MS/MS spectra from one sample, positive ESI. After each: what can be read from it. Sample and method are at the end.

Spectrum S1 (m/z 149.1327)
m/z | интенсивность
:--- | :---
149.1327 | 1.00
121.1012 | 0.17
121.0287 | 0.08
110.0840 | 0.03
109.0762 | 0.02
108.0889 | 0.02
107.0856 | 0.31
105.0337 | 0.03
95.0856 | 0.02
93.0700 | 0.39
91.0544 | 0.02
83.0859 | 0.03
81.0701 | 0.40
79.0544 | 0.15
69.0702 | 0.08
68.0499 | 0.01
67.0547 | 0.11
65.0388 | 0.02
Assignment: The ion is C11H17+. RT = 375 s.
Fragment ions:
m/z 65.0388 C5H5+ (loss of C6H12)
m/z 67.0547 C5H7+ (loss of C6H10)
m/z 69.0702 C5H9+ (loss of C6H8)
m/z 79.0544 C6H7+ (loss of C5H10)
m/z 81.0701 C6H9+ (loss of C5H8)
m/z 83.0859 C6H11+ (loss of C5H6)
m/z 91.0544 C7H7+ (loss of C4H10)
m/z 93.0700 C7H9+ (loss of C4H8)
m/z 95.0856 C7H11+ (loss of C4H6)
m/z 107.0856 C8H11+ (loss of C3H6)
m/z 121.1012 C9H13+ (loss of C2H4)
m/z 149.1327 precursor

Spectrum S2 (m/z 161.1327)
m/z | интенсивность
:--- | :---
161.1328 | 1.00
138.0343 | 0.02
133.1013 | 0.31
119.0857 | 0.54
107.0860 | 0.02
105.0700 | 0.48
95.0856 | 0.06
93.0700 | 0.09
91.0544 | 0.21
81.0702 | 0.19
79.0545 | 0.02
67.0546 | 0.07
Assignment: The ion is C12H17+. May be an in-source fragment. RT = 376 s.
Fragment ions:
m/z 67.0546 C5H7+ (loss of C7H10)
m/z 79.0545 C6H7+ (loss of C6H10)
m/z 81.0702 C6H9+ (loss of C6H8)
m/z 91.0544 C7H7+ (loss of C5H10)
m/z 93.0700 C7H9+ (loss of C5H8)
m/z 95.0856 C7H11+ (loss of C5H6)
m/z 105.0700 C8H9+ (loss of C4H8)
m/z 119.0857 C9H11+ (loss of C3H6)
m/z 133.1013 C10H13+ (loss of C2H4)
m/z 161.1328 precursor

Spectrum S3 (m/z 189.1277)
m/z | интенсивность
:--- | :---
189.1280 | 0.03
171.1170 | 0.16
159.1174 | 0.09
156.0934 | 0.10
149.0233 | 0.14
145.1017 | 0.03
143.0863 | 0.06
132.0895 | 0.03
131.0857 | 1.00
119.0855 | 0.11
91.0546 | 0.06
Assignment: The ion is C13H17O+. RT = 376 s.
Fragment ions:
m/z 91.0546 C7H7+ (loss of C6H10O)
m/z 119.0855 C9H11+ (loss of C4H6O)
m/z 131.0857 C10H11+ (loss of C3H6O)
m/z 143.0863 C11H11+ (loss of C2H6O)
m/z 156.0934 C12H12+•
m/z 159.1174 C12H15+ (loss of CH2O)
m/z 171.1170 C13H15+ (loss of H2O)
m/z 189.1280 precursor

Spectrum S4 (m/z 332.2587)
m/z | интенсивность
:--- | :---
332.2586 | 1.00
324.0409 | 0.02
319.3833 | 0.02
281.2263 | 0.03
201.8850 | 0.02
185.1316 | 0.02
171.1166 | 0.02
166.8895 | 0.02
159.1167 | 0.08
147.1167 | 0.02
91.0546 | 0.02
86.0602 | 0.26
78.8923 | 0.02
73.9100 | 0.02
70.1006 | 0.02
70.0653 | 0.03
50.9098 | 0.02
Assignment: The ion is C21H34NO2+. RT = 364 s.
Candidates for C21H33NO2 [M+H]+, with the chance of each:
CC1CC2N(C)C(=O)CCC2(C)C2CCC3(C)C(=O)CC(C)C3C12 0.16
CC(=O)C1CCC2C3CCC4N(C)C(=O)CCC4(C)C3CCC12C 0.16
COC1CCC2(C)C(=CCC3C2CCC2(C)C3CCC(=O)N2C)C1 0.08
other 0.60
Fragment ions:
m/z 70.0653 C4H8N+
m/z 86.0602 C4H8NO+
m/z 91.0546 C7H7+
m/z 147.1167 C11H15+ (loss of C10H19NO2)
m/z 159.1167 C12H15+ (loss of C9H19NO2)
m/z 171.1166 C13H15+ (loss of C8H19NO2)
m/z 332.2586 precursor

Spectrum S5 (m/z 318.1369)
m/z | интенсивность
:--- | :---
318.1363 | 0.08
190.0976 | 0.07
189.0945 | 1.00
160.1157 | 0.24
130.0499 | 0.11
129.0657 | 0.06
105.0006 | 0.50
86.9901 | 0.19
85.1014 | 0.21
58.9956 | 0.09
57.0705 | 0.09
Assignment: The ion is C14H24NO5S+. This ion alone may not settle the call. RT = 213 s.
Fragment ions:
m/z 57.0705 C4H9+
m/z 58.9956 C2H3S+
m/z 85.1014 C6H13+
m/z 86.9901 C3H3OS+
m/z 105.0006 C3H5O2S+
m/z 130.0499 C5H8NO3+ (loss of C9H16O2S)
m/z 160.1157 C8H18NS+ (loss of C6H6O5)
m/z 189.0945 C9H17O2S+ (loss of C5H7NO3)
m/z 318.1363 precursor

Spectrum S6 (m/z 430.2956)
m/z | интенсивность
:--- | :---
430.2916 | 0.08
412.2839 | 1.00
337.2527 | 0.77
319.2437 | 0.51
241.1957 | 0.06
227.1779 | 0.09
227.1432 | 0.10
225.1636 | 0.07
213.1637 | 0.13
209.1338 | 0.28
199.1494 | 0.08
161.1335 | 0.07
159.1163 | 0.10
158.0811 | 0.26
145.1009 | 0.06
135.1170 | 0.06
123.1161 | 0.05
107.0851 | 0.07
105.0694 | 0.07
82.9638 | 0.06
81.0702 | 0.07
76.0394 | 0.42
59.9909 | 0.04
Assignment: The ion is C26H40NO4+. Likely class: Steroids and steroid derivatives. RT = 270 s.
Fragment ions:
m/z 76.0394 C2H6NO2+
m/z 81.0702 C6H9+
m/z 105.0694 C8H9+
m/z 107.0851 C8H11+
m/z 123.1161 C9H15+
m/z 135.1170 C10H15+
m/z 145.1009 C11H13+
m/z 158.0811 C7H12NO3+
m/z 159.1163 C12H15+
m/z 161.1335 C12H17+
m/z 213.1637 C16H21+
m/z 225.1636 C17H21+
m/z 227.1432 C16H19O+
m/z 241.1957 C18H25+ (loss of C8H15NO4)
m/z 319.2437 C24H31+ (loss of C2H9NO4)
m/z 337.2527 C24H33O+ (loss of C2H7NO3)
m/z 412.2839 C26H38NO3+ (loss of H2O)
m/z 430.2916 precursor

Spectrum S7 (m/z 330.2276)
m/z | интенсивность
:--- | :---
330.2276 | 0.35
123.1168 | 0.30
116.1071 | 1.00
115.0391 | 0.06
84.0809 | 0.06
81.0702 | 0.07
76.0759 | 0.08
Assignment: Ion C17H32NO5+, likely [M+H]+ of C17H31NO5; structure open. Likely class: Fatty Acyls. RT = 156 s.
Candidates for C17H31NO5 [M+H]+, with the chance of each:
COCCN1C(C)(C)CC(OC(=O)CCCC(=O)O)CC1(C)C (in silico) 0.09
COCCN1C(C)(C)CC(OC(=O)CCC(=O)OC)CC1(C)C (in silico) 0.06
other 0.85
Fragment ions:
m/z 76.0759 C3H10NO+
m/z 81.0702 C6H9+
m/z 84.0809 C5H10N+
m/z 115.0391 C5H7O3+
m/z 116.1071 C6H14NO+
m/z 123.1168 C9H15+
m/z 330.2276 precursor

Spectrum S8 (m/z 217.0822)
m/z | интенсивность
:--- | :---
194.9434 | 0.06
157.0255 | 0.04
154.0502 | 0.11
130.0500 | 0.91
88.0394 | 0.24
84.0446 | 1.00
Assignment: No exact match. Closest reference: Glutamylglycine, NC(CCC(=O)NCC(=O)O)C(=O)O ([M+H]+ 205.0819), shifted by +12.0000 (+C). Likely C8H12N2O5, observed as [M+H]+. The scaffold is a hypothesis. RT = 143 s.
Fragment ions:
m/z 84.0446 C4H6NO+ (loss of C4H7NO4)
m/z 88.0394 C3H6NO2+ (loss of C5H7NO3)
m/z 130.0500 C5H8NO3+ (loss of C3H5NO2)
m/z 154.0502 C7H8NO3+ (loss of CH5NO2)

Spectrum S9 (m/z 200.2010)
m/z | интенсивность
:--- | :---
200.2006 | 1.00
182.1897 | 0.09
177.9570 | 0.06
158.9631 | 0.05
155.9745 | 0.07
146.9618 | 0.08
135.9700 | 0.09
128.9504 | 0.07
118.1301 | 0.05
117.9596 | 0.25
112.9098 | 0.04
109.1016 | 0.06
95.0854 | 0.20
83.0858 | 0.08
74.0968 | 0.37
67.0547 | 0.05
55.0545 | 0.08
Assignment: The ion is C12H26NO+. RT = 235 s.
Fragment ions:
m/z 55.0545 C4H7+ (loss of C8H19NO)
m/z 67.0547 C5H7+ (loss of C7H19NO)
m/z 74.0968 C4H12N+ (loss of C8H14O)
m/z 83.0858 C6H11+ (loss of C6H15NO)
m/z 95.0854 C7H11+ (loss of C5H15NO)
m/z 109.1016 C8H13+ (loss of C4H13NO)
m/z 182.1897 C12H24N+ (loss of H2O)
m/z 200.2006 precursor

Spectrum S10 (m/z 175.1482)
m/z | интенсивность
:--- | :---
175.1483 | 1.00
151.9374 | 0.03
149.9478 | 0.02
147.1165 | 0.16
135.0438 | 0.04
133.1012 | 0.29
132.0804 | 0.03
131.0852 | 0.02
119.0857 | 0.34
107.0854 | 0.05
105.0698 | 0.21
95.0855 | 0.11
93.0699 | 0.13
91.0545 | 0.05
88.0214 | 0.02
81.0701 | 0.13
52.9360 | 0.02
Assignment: The ion is C13H19+. RT = 284 s.
Fragment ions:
m/z 81.0701 C6H9+ (loss of C7H10)
m/z 91.0545 C7H7+ (loss of C6H12)
m/z 93.0699 C7H9+ (loss of C6H10)
m/z 95.0855 C7H11+ (loss of C6H8)
m/z 105.0698 C8H9+ (loss of C5H10)
m/z 107.0854 C8H11+ (loss of C5H8)
m/z 119.0857 C9H11+ (loss of C4H8)
m/z 131.0852 C10H11+ (loss of C3H8)
m/z 133.1012 C10H13+ (loss of C3H6)
m/z 147.1165 C11H15+ (loss of C2H4)
m/z 175.1483 precursor

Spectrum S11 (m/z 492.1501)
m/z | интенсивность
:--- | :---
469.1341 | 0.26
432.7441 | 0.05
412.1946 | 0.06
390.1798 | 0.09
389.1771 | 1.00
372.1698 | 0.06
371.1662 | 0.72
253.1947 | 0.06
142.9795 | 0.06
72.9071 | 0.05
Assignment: Unknown. RT = 286 s

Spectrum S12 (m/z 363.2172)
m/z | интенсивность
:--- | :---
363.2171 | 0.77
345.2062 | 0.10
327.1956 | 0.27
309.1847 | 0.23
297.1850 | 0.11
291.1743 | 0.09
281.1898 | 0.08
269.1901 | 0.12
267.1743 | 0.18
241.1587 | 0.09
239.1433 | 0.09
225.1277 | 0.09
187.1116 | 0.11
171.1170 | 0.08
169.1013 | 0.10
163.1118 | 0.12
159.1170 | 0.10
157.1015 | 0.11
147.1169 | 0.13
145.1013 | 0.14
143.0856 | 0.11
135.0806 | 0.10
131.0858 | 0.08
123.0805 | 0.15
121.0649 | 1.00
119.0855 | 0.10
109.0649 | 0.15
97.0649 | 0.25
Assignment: Level 2: Hydrocortisone | C21H30O5 | [M+H]+ | CC12CCC(=O)C=C1CCC1C2C(O)CC2(C)C1CCC2(O)C(=O)CO. (Lipids and lipid-like molecules / Steroids and steroid derivatives). RT = 230 s.
Fragment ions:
m/z 97.0649 C6H9O+
m/z 109.0649 C7H9O+
m/z 119.0855 C9H11+
m/z 121.0649 C8H9O+
m/z 123.0805 C8H11O+
m/z 131.0858 C10H11+
m/z 135.0806 C9H11O+
m/z 143.0856 C11H11+
m/z 145.1013 C11H13+
m/z 147.1169 C11H15+
m/z 157.1015 C12H13+
m/z 159.1170 C12H15+
m/z 163.1118 C11H15O+
m/z 169.1013 C13H13+ (loss of C8H18O5)
m/z 171.1170 C13H15+ (loss of C8H16O5)
m/z 187.1116 C13H15O+ (loss of C8H16O4)
m/z 241.1587 C17H21O+ (loss of C4H10O4)
m/z 267.1743 C19H23O+ (loss of C2H8O4)
m/z 269.1901 C19H25O+ (loss of C2H6O4)
m/z 281.1898 C20H25O+ (loss of CH6O4)
m/z 291.1743 C21H23O+ (loss of H8O4)
m/z 297.1850 C20H25O2+ (loss of CH6O3)
m/z 309.1847 C21H25O2+ (loss of 3 H2O)
m/z 327.1956 C21H27O3+ (loss of 2 H2O)
m/z 345.2062 C21H29O4+ (loss of H2O)
m/z 363.2171 precursor

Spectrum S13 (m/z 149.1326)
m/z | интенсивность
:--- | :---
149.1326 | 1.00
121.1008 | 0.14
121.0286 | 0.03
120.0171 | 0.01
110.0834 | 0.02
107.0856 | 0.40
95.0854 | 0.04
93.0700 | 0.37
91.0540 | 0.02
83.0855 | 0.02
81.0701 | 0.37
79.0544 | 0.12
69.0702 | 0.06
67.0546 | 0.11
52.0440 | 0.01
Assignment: The ion is C11H17+. RT = 284 s.
Fragment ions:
m/z 67.0546 C5H7+ (loss of C6H10)
m/z 69.0702 C5H9+ (loss of C6H8)
m/z 79.0544 C6H7+ (loss of C5H10)
m/z 81.0701 C6H9+ (loss of C5H8)
m/z 83.0855 C6H11+ (loss of C5H6)
m/z 91.0540 C7H7+ (loss of C4H10)
m/z 93.0700 C7H9+ (loss of C4H8)
m/z 95.0854 C7H11+ (loss of C4H6)
m/z 107.0856 C8H11+ (loss of C3H6)
m/z 121.1008 C9H13+ (loss of C2H4)
m/z 149.1326 precursor

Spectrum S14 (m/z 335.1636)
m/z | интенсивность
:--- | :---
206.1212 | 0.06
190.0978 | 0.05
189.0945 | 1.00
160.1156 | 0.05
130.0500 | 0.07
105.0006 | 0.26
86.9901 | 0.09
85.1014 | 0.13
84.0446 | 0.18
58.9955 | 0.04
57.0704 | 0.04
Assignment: Ion C14H27N2O5S+, likely [M+H]+ of C14H26N2O5S; structure open. Likely class: Carboxylic acids and derivatives. RT = 212 s.
Candidates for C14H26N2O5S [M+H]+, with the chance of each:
CCCCCCSCC(NC(=O)CCC(N)C(=O)O)C(=O)O (in silico) 0.20
other 0.80
Fragment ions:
m/z 84.0446 C4H6NO+
m/z 85.1014 C6H13+
m/z 86.9901 C3H3OS+
m/z 105.0006 C3H5O2S+
m/z 130.0500 C5H8NO3+
m/z 160.1156 C8H18NS+ (loss of C6H9NO5)
m/z 189.0945 C9H17O2S+ (loss of C5H10N2O3)
m/z 206.1212 C9H20NO2S+ (loss of C5H7NO3)

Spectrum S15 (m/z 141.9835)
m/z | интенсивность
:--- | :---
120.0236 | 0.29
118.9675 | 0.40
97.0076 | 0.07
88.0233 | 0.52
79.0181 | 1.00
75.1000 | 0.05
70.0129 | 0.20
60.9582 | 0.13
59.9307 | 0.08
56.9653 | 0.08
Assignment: No confident match or formula. RT = 368 s

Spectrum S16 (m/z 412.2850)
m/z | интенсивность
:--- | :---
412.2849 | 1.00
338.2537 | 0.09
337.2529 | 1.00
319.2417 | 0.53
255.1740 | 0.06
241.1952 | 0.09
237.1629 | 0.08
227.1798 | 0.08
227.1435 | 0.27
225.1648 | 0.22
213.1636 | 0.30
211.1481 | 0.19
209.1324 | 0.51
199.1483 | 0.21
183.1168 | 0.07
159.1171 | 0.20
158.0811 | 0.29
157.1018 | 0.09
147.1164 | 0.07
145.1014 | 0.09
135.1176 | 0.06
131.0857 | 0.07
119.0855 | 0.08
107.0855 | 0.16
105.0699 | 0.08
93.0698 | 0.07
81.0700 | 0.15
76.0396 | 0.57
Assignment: The ion is C26H38NO3+. Likely class: Steroids and steroid derivatives. RT = 270 s.
Fragment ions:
m/z 76.0396 C2H6NO2+
m/z 81.0700 C6H9+
m/z 93.0698 C7H9+
m/z 105.0699 C8H9+
m/z 107.0855 C8H11+
m/z 119.0855 C9H11+
m/z 131.0857 C10H11+
m/z 135.1176 C10H15+
m/z 145.1014 C11H13+
m/z 147.1164 C11H15+
m/z 157.1018 C12H13+
m/z 158.0811 C7H12NO3+
m/z 159.1171 C12H15+
m/z 183.1168 C14H15+
m/z 199.1483 C15H19+
m/z 209.1324 C16H17+
m/z 211.1481 C16H19+
m/z 213.1636 C16H21+ (loss of C10H17NO3)
m/z 225.1648 C17H21+ (loss of C9H17NO3)
m/z 227.1435 C16H19O+ (loss of C10H19NO2)
m/z 227.1798 C17H23+ (loss of C9H15NO3)
m/z 241.1952 C18H25+ (loss of C8H13NO3)
m/z 255.1740 C18H23O+ (loss of C8H15NO2)
m/z 319.2417 C24H31+ (loss of C2H7NO3)
m/z 337.2529 C24H33O+ (loss of C2H5NO2)
m/z 412.2849 precursor

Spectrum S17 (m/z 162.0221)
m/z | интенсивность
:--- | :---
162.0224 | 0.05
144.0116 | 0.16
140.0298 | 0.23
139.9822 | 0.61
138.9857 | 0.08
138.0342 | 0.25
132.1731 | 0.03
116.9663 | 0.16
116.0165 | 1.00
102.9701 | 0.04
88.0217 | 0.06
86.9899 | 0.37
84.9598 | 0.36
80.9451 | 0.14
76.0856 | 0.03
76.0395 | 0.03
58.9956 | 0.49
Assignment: The ion is C5H8NO3S+. Likely class: Carboxylic acids and derivatives. RT = 194 s.
Candidates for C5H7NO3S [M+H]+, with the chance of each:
2-(2-sulfanylidenepropanoylamino)acetic acid, CC(=S)C(=O)NCC(=O)O (in silico) 0.14
2-(thiirane-2-carbonylamino)acetic acid, O=C(O)CNC(=O)C1CS1 0.08
other 0.78
Fragment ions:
m/z 58.9956 C2H3S+ (loss of C3H5NO3)
m/z 86.9899 C3H3OS+ (loss of C2H5NO2)
m/z 88.0217 C3H6NS+ (loss of C2H2O3)
m/z 116.0165 C4H6NOS+ (loss of CH2O2)
m/z 144.0116 C5H6NO2S+ (loss of H2O)
m/z 162.0224 precursor

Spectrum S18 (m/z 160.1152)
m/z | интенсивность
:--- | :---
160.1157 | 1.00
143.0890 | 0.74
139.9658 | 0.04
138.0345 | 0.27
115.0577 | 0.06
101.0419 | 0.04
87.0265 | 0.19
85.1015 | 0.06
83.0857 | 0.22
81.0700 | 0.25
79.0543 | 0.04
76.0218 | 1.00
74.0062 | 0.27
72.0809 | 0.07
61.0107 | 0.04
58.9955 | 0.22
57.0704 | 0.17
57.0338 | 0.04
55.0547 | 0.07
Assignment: The ion is C8H18NS+. RT = 206 s.
Fragment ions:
m/z 55.0547 C4H7+ (loss of C4H11NS)
m/z 57.0704 C4H9+ (loss of C4H9NS)
m/z 58.9955 C2H3S+ (loss of C6H15N)
m/z 72.0809 C4H10N+ (loss of C4H8S)
m/z 74.0062 C2H4NS+ (loss of C6H14)
m/z 76.0218 C2H6NS+ (loss of C6H12)
m/z 81.0700 C6H9+ (loss of C2H9NS)
m/z 83.0857 C6H11+ (loss of C2H7NS)
m/z 85.1015 C6H13+ (loss of C2H5NS)
m/z 87.0265 C4H7S+ (loss of C4H11N)
m/z 115.0577 C6H11S+ (loss of C2H7N)
m/z 143.0890 C8H15S+ (loss of NH3)
m/z 160.1157 precursor

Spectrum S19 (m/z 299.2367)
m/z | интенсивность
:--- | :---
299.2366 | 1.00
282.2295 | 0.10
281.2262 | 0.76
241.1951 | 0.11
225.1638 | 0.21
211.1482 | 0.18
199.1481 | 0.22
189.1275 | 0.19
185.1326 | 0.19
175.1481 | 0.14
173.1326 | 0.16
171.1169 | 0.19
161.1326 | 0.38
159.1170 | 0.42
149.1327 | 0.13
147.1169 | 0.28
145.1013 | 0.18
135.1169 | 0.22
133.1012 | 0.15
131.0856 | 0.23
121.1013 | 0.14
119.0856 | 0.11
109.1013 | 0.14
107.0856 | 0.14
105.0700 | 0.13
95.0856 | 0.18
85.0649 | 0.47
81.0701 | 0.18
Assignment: pregnenolone, C21H32O2, [M+H-H2O]+, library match (level 2). SMILES CC(=O)C1CCC2C3CC=C4CC(O)CCC4(C)C3CCC12C. Class: Lipids and lipid-like molecules > Steroids and steroid derivatives. RT = 285 s.
Fragment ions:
m/z 81.0701 C6H9+
m/z 85.0649 C5H9O+
m/z 95.0856 C7H11+
m/z 105.0700 C8H9+ (loss of C13H22O)
m/z 107.0856 C8H11+ (loss of C13H20O)
m/z 109.1013 C8H13+ (loss of C13H18O)
m/z 119.0856 C9H11+ (loss of C12H20O)
m/z 121.1013 C9H13+ (loss of C12H18O)
m/z 131.0856 C10H11+ (loss of C11H20O)
m/z 133.1012 C10H13+ (loss of C11H18O)
m/z 135.1169 C10H15+ (loss of C11H16O)
m/z 145.1013 C11H13+ (loss of C10H18O)
m/z 147.1169 C11H15+ (loss of C10H16O)
m/z 149.1327 C11H17+ (loss of C10H14O)
m/z 159.1170 C12H15+ (loss of C9H16O)
m/z 161.1326 C12H17+ (loss of C9H14O)
m/z 171.1169 C13H15+ (loss of C8H16O)
m/z 173.1326 C13H17+ (loss of C8H14O)
m/z 175.1481 C13H19+ (loss of C8H12O)
m/z 185.1326 C14H17+ (loss of C7H14O)
m/z 189.1275 C13H17O+ (loss of C8H14)
m/z 199.1481 C15H19+ (loss of C6H12O)
m/z 211.1482 C16H19+ (loss of C5H12O)
m/z 225.1638 C17H21+ (loss of C4H10O)
m/z 241.1951 C18H25+ (loss of C3H6O)
m/z 281.2262 C21H29+ (loss of H2O)
m/z 299.2366 precursor

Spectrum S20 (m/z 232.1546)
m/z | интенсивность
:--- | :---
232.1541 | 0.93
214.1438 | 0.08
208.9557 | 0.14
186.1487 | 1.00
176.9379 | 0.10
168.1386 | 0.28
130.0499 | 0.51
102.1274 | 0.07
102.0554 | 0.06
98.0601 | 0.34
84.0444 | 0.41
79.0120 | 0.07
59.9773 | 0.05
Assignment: The ion is C11H22NO4+. Likely class: Carboxylic acids and derivatives. RT = 122 s.
Fragment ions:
m/z 84.0444 C4H6NO+ (loss of C7H16O3)
m/z 98.0601 C5H8NO+ (loss of C6H14O3)
m/z 102.0554 C4H8NO2+ (loss of C7H14O2)
m/z 102.1274 C6H16N+ (loss of C5H6O4)
m/z 130.0499 C5H8NO3+ (loss of C6H14O)
m/z 168.1386 C10H18NO+ (loss of CH2O2 + H2O)
m/z 186.1487 C10H20NO2+ (loss of CH2O2)
m/z 214.1438 C11H20NO3+ (loss of H2O)
m/z 232.1541 precursor

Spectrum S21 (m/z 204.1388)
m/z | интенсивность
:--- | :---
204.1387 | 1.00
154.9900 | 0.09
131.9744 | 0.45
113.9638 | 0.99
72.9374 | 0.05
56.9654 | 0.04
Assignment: No annotation. RT = 373 s

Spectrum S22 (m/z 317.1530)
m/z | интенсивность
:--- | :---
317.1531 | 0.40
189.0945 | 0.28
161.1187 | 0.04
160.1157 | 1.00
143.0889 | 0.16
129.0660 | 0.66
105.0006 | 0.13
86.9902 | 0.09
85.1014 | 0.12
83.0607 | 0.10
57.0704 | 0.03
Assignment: Ion C14H25N2O4S+; neutral C14H24N2O4S, RDBE 4; structure open. RT = 205 s.
Fragment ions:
m/z 83.0607 C4H7N2+
m/z 85.1014 C6H13+
m/z 86.9902 C3H3OS+
m/z 105.0006 C3H5O2S+
m/z 129.0660 C5H9N2O2+ (loss of C9H16O2S)
m/z 143.0889 C8H15S+ (loss of C6H10N2O4)
m/z 160.1157 C8H18NS+ (loss of C6H7NO4)
m/z 189.0945 C9H17O2S+ (loss of C5H8N2O2)
m/z 317.1531 precursor

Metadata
MS platform: Q Exactive
Material: Sigma chemical standard mixture
Method: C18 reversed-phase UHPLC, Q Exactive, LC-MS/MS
Run type: standard
Data set: ONR - Primary - Standards
